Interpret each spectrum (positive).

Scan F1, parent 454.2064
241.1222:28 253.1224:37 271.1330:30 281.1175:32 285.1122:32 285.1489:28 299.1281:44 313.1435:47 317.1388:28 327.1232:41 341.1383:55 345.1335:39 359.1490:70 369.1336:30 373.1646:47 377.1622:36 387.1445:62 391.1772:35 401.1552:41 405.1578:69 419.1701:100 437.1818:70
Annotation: C22H32NO9+; most likely C22H28O9 as [M+NH4]+. No structure assigned. Confidence 0.98. Eluted at 390 s.
Annotated peaks: m/z 241.1222 C16H17O2+; m/z 271.1330 C17H19O3+; m/z 285.1489 C18H21O3+; m/z 313.1435 C19H21O4+; m/z 317.1388 C18H21O5+; m/z 327.1232 C19H19O5+; m/z 341.1383 C20H21O5+; m/z 345.1335 C19H21O6+; m/z 359.1490 C20H23O6+ loss of C2H9NO3; m/z 369.1336 C21H21O6+ loss of CH11NO3; m/z 373.1646 C21H25O6+ loss of CH7NO3; m/z 387.1445 C21H23O7+ loss of CH9NO2; m/z 391.1772 C21H27O7+ loss of CH5NO2; m/z 419.1701 C22H27O8+ loss of H2O + NH3; m/z 437.1818 C22H29O9+ loss of NH3

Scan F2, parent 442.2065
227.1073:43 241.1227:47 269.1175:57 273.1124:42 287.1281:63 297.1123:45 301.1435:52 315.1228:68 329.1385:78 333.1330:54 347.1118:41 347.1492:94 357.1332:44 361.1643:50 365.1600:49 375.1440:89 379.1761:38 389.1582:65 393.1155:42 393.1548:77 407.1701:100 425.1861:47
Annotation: C21H32NO9+; most likely C21H28O9 as [M+NH4]+. No structure assigned. Confidence 0.99. Eluted at 392 s.
Annotated peaks: m/z 227.1073 C15H15O2+; m/z 241.1227 C16H17O2+; m/z 297.1123 C18H17O4+; m/z 301.1435 C18H21O4+; m/z 315.1228 C18H19O5+; m/z 329.1385 C19H21O5+; m/z 347.1492 C19H23O6+ loss of C2H9NO3; m/z 357.1332 C20H21O6+ loss of CH11NO3; m/z 365.1600 C19H25O7+ loss of C2H7NO2; m/z 375.1440 C20H23O7+ loss of CH9NO2; m/z 379.1761 C20H27O7+ loss of CH5NO2; m/z 393.1548 C20H25O8+ loss of CH7NO; m/z 407.1701 C21H27O8+ loss of H2O + NH3

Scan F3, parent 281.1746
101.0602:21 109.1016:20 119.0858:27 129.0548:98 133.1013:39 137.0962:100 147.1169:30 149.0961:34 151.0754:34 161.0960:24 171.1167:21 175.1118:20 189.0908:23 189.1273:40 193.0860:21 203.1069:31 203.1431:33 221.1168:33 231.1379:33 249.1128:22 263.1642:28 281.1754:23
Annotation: Ion formula C16H25O4+; adduct and structure open. Confidence 1.00. Eluted at 392 s.
Annotated peaks: m/z 101.0602 C5H9O2+; m/z 109.1016 C8H13+; m/z 119.0858 C9H11+; m/z 129.0548 C6H9O3+; m/z 133.1013 C10H13+; m/z 137.0962 C9H13O+; m/z 147.1169 C11H15+; m/z 149.0961 C10H13O+; m/z 151.0754 C9H11O2+; m/z 161.0960 C11H13O+; m/z 171.1167 C13H15+; m/z 175.1118 C12H15O+; m/z 189.1273 C13H17O+ loss of C3H8O3; m/z 193.0860 C11H13O3+ loss of C5H12O; m/z 203.1069 C13H15O2+ loss of C3H10O2; m/z 203.1431 C14H19O+ loss of C2H6O3; m/z 231.1379 C15H19O2+ loss of CH6O2; m/z 263.1642 C16H23O3+ loss of H2O; m/z 281.1754 precursor

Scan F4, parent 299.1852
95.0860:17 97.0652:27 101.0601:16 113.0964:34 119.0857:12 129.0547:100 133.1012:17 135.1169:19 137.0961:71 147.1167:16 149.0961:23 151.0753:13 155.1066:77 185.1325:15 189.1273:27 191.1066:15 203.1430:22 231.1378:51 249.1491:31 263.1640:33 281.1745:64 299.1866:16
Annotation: Ion formula C16H27O5+; adduct and structure open. Confidence 1.00. Eluted at 393 s.
Annotated peaks: m/z 95.0860 C7H11+; m/z 97.0652 C6H9O+; m/z 101.0601 C5H9O2+; m/z 113.0964 C7H13O+; m/z 119.0857 C9H11+; m/z 129.0547 C6H9O3+; m/z 133.1012 C10H13+; m/z 135.1169 C10H15+; m/z 137.0961 C9H13O+; m/z 147.1167 C11H15+; m/z 149.0961 C10H13O+; m/z 151.0753 C9H11O2+; m/z 155.1066 C9H15O2+; m/z 185.1325 C14H17+; m/z 189.1273 C13H17O+; m/z 203.1430 C14H19O+ loss of C2H8O4; m/z 231.1378 C15H19O2+ loss of CH8O3; m/z 249.1491 C15H21O3+ loss of CH6O2; m/z 263.1640 C16H23O3+ loss of 2 H2O; m/z 299.1866 precursor

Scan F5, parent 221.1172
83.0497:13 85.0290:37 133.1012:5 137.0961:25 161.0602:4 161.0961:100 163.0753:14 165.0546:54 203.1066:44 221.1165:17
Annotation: Ion formula C13H17O3+; adduct and structure open. Confidence 1.00. Eluted at 395 s.
Annotated peaks: m/z 83.0497 C5H7O+; m/z 85.0290 C4H5O2+; m/z 133.1012 C10H13+ loss of C3H4O3; m/z 137.0961 C9H13O+ loss of C4H4O2; m/z 161.0602 C10H9O2+ loss of C3H8O; m/z 161.0961 C11H13O+ loss of C2H4O2; m/z 163.0753 C10H11O2+ loss of C3H6O; m/z 165.0546 C9H9O3+ loss of C4H8; m/z 203.1066 C13H15O2+ loss of H2O; m/z 221.1165 precursor

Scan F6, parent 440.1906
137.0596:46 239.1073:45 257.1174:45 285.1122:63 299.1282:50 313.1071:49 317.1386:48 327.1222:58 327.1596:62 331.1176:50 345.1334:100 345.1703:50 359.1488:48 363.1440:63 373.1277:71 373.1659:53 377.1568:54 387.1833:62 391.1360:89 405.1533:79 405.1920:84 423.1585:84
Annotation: C21H30NO9+; most likely C21H26O9 as [M+NH4]+. No structure assigned. Confidence 0.96. Eluted at 401 s.
Annotated peaks: m/z 137.0596 C8H9O2+; m/z 239.1073 C16H15O2+; m/z 257.1174 C16H17O3+; m/z 299.1282 C18H19O4+; m/z 313.1071 C18H17O5+; m/z 317.1386 C18H21O5+; m/z 327.1596 C20H23O4+; m/z 331.1176 C18H19O6+; m/z 345.1334 C19H21O6+ loss of C2H9NO3; m/z 345.1703 C20H25O5+ loss of CH5NO4; m/z 359.1488 C20H23O6+ loss of CH7NO3; m/z 363.1440 C19H23O7+ loss of C2H7NO2

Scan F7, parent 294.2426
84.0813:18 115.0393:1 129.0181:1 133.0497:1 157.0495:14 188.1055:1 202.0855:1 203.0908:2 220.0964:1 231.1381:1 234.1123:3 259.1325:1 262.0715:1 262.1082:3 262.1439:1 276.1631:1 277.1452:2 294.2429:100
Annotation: No confident match or formula. Eluted at 405 s.

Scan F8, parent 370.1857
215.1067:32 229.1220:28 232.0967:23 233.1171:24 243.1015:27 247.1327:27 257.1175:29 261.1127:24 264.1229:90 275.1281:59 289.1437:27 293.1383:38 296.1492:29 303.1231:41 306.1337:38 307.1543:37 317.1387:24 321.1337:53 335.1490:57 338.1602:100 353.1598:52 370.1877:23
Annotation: Ion formula C18H28NO7+; adduct and structure open. Confidence 0.99. Eluted at 406 s.
Annotated peaks: m/z 229.1220 C15H17O2+; m/z 233.1171 C14H17O3+; m/z 243.1015 C15H15O3+; m/z 247.1327 C15H19O3+; m/z 257.1175 C16H17O3+; m/z 261.1127 C15H17O4+; m/z 264.1229 C14H18NO4+; m/z 275.1281 C16H19O4+ loss of C2H9NO3; m/z 289.1437 C17H21O4+ loss of CH7NO3; m/z 293.1383 C16H21O5+ loss of C2H7NO2; m/z 296.1492 C15H22NO5+ loss of C3H6O2; m/z 303.1231 C17H19O5+ loss of CH9NO2; m/z 306.1337 C16H20NO5+ loss of C2H8O2; m/z 307.1543 C17H23O5+ loss of CH5NO2; m/z 317.1387 C18H21O5+ loss of 2 H2O + NH3; m/z 321.1337 C17H21O6+ loss of CH7NO; m/z 335.1490 C18H23O6+ loss of H2O + NH3; m/z 338.1602 C17H24NO6+ loss of CH4O; m/z 353.1598 C18H25O7+ loss of NH3; m/z 370.1877 precursor

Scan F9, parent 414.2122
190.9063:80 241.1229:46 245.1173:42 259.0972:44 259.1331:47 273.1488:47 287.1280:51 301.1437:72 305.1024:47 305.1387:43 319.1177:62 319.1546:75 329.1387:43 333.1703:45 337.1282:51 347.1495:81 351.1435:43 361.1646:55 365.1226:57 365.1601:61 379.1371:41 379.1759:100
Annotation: C20H32NO8+; most likely C20H28O8 as [M+NH4]+. No structure assigned. Confidence 0.98. Eluted at 407 s.
Annotated peaks: m/z 273.1488 C17H21O3+; m/z 287.1280 C17H19O4+; m/z 301.1437 C18H21O4+; m/z 305.1387 C17H21O5+; m/z 319.1177 C17H19O6+ loss of C3H13NO2; m/z 319.1546 C18H23O5+ loss of C2H9NO3; m/z 329.1387 C19H21O5+ loss of CH11NO3; m/z 333.1703 C19H25O5+ loss of CH7NO3; m/z 337.1282 C17H21O7+ loss of C3H11NO; m/z 347.1495 C19H23O6+ loss of CH9NO2; m/z 361.1646 C20H25O6+ loss of 2 H2O + NH3; m/z 365.1601 C19H25O7+ loss of CH7NO; m/z 379.1759 C20H27O7+ loss of H2O + NH3

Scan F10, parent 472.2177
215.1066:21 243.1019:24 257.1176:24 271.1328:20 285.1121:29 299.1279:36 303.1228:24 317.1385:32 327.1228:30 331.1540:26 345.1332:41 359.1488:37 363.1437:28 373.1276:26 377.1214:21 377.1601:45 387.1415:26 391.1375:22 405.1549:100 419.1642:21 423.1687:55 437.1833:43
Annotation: C22H34NO10+; most likely C22H30O10 as [M+NH4]+. No structure assigned. Confidence 0.97. Eluted at 408 s.
Annotated peaks: m/z 215.1066 C14H15O2+; m/z 243.1019 C15H15O3+; m/z 257.1176 C16H17O3+; m/z 327.1228 C19H19O5+; m/z 331.1540 C19H23O5+; m/z 345.1332 C19H21O6+; m/z 359.1488 C20H23O6+; m/z 363.1437 C19H23O7+; m/z 377.1601 C20H25O7+ loss of C2H9NO3; m/z 405.1549 C21H25O8+ loss of CH9NO2; m/z 437.1833 C22H29O9+ loss of H2O + NH3

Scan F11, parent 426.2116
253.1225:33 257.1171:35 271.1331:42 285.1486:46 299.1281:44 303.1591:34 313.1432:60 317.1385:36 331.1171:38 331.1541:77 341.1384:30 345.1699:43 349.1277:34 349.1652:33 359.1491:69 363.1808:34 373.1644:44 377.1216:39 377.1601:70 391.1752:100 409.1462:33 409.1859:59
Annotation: C21H32NO8+; most likely C21H28O8 as [M+NH4]+. No structure assigned. Confidence 0.97. Eluted at 410 s.
Annotated peaks: m/z 285.1486 C18H21O3+; m/z 299.1281 C18H19O4+; m/z 303.1591 C18H23O4+; m/z 317.1385 C18H21O5+; m/z 331.1541 C19H23O5+ loss of C2H9NO3; m/z 341.1384 C20H21O5+ loss of CH11NO3; m/z 345.1699 C20H25O5+ loss of CH7NO3; m/z 349.1652 C19H25O6+ loss of C2H7NO2; m/z 359.1491 C20H23O6+ loss of CH9NO2; m/z 363.1808 C20H27O6+ loss of CH5NO2; m/z 373.1644 C21H25O6+ loss of 2 H2O + NH3; m/z 377.1601 C20H25O7+ loss of CH7NO; m/z 391.1752 C21H27O7+ loss of H2O + NH3; m/z 409.1859 C21H29O8+ loss of NH3

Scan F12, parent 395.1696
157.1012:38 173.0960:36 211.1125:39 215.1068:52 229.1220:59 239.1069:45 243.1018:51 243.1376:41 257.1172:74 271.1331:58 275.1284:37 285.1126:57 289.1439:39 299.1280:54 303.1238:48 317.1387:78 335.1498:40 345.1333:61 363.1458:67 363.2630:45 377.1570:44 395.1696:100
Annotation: Ion formula C20H27O8+; adduct and structure open. Confidence 1.00. Eluted at 411 s.
Annotated peaks: m/z 157.1012 C12H13+; m/z 173.0960 C12H13O+; m/z 211.1125 C15H15O+; m/z 215.1068 C14H15O2+; m/z 229.1220 C15H17O2+; m/z 243.1018 C15H15O3+; m/z 257.1172 C16H17O3+; m/z 271.1331 C17H19O3+; m/z 275.1284 C16H19O4+; m/z 285.1126 C17H17O4+; m/z 289.1439 C17H21O4+; m/z 299.1280 C18H19O4+ loss of C2H8O4; m/z 303.1238 C17H19O5+ loss of C3H8O3; m/z 317.1387 C18H21O5+ loss of C2H6O3; m/z 335.1498 C18H23O6+ loss of C2H4O2; m/z 345.1333 C19H21O6+ loss of CH6O2; m/z 363.1458 C19H23O7+ loss of CH4O; m/z 395.1696 precursor

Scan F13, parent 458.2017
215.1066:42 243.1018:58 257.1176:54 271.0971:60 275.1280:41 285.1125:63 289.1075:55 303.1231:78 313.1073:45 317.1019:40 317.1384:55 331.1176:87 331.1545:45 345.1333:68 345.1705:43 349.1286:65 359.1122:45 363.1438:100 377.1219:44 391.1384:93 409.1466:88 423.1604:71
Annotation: C21H32NO10+; most likely C21H28O10 as [M+NH4]+. No structure assigned. Confidence 0.97. Eluted at 414 s.
Annotated peaks: m/z 215.1066 C14H15O2+; m/z 243.1018 C15H15O3+; m/z 275.1280 C16H19O4+; m/z 313.1073 C18H17O5+; m/z 317.1384 C18H21O5+; m/z 331.1176 C18H19O6+; m/z 331.1545 C19H23O5+; m/z 345.1333 C19H21O6+; m/z 345.1705 C20H25O5+; m/z 349.1286 C18H21O7+; m/z 363.1438 C19H23O7+ loss of C2H9NO3

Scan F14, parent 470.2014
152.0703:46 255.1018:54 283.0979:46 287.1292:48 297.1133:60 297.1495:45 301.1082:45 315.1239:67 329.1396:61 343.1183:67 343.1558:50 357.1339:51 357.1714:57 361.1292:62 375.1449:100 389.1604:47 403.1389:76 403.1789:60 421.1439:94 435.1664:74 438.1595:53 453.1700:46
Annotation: Ion formula C22H32NO10+; adduct and structure open. Confidence 1.00. Eluted at 415 s.
Annotated peaks: m/z 152.0703 C8H10NO2+; m/z 255.1018 C16H15O3+; m/z 287.1292 C17H19O4+; m/z 297.1495 C19H21O3+; m/z 329.1396 C19H21O5+; m/z 343.1183 C19H19O6+; m/z 343.1558 C20H23O5+; m/z 357.1339 C20H21O6+; m/z 357.1714 C21H25O5+; m/z 361.1292 C19H21O7+; m/z 375.1449 C20H23O7+ loss of C2H9NO3; m/z 389.1604 C21H25O7+ loss of CH7NO3; m/z 403.1389 C21H23O8+ loss of CH9NO2; m/z 435.1664 C22H27O9+ loss of H2O + NH3

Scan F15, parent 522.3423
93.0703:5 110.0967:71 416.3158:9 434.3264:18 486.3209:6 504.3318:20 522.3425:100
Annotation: Ion formula C29H48NO7+; adduct and structure open. Confidence 0.99. Eluted at 415 s.
Annotated peaks: m/z 93.0703 C7H9+; m/z 110.0967 C7H12N+; m/z 416.3158 C26H42NO3+; m/z 434.3264 C26H44NO4+ loss of C3H4O3; m/z 504.3318 C29H46NO6+ loss of H2O; m/z 522.3425 precursor

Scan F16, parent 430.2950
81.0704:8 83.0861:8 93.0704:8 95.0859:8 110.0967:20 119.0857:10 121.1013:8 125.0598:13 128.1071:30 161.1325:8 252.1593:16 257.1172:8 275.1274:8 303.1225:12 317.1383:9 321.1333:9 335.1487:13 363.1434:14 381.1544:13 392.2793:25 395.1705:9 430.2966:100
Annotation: Ion formula C26H40NO4+; adduct and structure open. Confidence 0.99. Eluted at 416 s.
Annotated peaks: m/z 81.0704 C6H9+; m/z 83.0861 C6H11+; m/z 93.0704 C7H9+; m/z 95.0859 C7H11+; m/z 110.0967 C7H12N+; m/z 119.0857 C9H11+; m/z 121.1013 C9H13+; m/z 125.0598 C7H9O2+; m/z 128.1071 C7H14NO+; m/z 161.1325 C12H17+; m/z 252.1593 C14H22NO3+; m/z 257.1172 C16H17O3+; m/z 392.2793 C23H38NO4+ loss of C3H2; m/z 430.2966 precursor

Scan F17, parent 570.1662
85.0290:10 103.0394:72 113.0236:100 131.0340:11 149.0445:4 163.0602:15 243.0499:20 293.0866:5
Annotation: C21H32NO17+; most likely C21H28O17 as [M+NH4]+. No structure assigned. Class: Carboxylic acids and derivatives. Confidence 0.92. Eluted at 416 s.
Annotated peaks: m/z 85.0290 C4H5O2+; m/z 103.0394 C4H7O3+; m/z 113.0236 C5H5O3+; m/z 131.0340 C5H7O4+; m/z 149.0445 C5H9O5+; m/z 163.0602 C6H11O5+; m/z 243.0499 C10H11O7+; m/z 293.0866 C11H17O9+

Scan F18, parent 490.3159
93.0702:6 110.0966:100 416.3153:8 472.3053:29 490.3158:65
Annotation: Ion formula C28H44NO6+; adduct and structure open. Confidence 1.00. Eluted at 420 s.
Possible structures for C28H43NO6 [M+H]+ (probability): 14% Borrelidin, CC1CC(C)CC(C)C(O)C(C#N)=CC=CCC(C2CCCC2C(=O)O)OC(=O)CC(O)C(C)C1; 86% none of these
Annotated peaks: m/z 93.0702 C7H9+; m/z 110.0966 C7H12N+; m/z 490.3158 precursor

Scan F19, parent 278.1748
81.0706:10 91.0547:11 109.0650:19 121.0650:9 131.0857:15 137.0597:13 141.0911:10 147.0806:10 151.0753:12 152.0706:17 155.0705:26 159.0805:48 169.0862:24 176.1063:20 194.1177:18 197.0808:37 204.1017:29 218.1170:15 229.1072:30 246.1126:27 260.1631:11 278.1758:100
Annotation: Ion formula C16H24NO3+; adduct and structure open. Confidence 0.99. Eluted at 423 s.
Annotated peaks: m/z 81.0706 C6H9+; m/z 91.0547 C7H7+; m/z 109.0650 C7H9O+; m/z 121.0650 C8H9O+; m/z 131.0857 C10H11+; m/z 137.0597 C8H9O2+; m/z 141.0911 C8H13O2+; m/z 147.0806 C10H11O+; m/z 151.0753 C9H11O2+; m/z 152.0706 C8H10NO2+; m/z 155.0705 C8H11O3+; m/z 159.0805 C11H11O+; m/z 169.0862 C9H13O3+; m/z 194.1177 C11H16NO2+ loss of C5H8O; m/z 204.1017 C12H14NO2+ loss of C4H10O; m/z 278.1758 precursor

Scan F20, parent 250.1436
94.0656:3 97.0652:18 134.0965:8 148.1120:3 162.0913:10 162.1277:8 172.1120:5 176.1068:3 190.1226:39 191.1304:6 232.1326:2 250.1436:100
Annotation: Ion formula C14H20NO3+; adduct and structure open. Confidence 1.00. Eluted at 425 s.
Annotated peaks: m/z 94.0656 C6H8N+; m/z 97.0652 C6H9O+; m/z 134.0965 C9H12N+; m/z 148.1120 C10H14N+; m/z 162.0913 C10H12NO+ loss of C4H8O2; m/z 162.1277 C11H16N+ loss of C3H4O3; m/z 172.1120 C12H14N+ loss of C2H6O3; m/z 176.1068 C11H14NO+ loss of C3H6O2; m/z 190.1226 C12H16NO+ loss of C2H4O2; m/z 191.1304 C12H17NO+•; m/z 250.1436 precursor

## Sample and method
Source given for the study: environmental samples
Acquired on: Q Exactive
Sample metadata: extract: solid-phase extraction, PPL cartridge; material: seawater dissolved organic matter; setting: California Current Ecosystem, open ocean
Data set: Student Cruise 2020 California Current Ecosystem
Keywords: DOM, Ocean, CCE
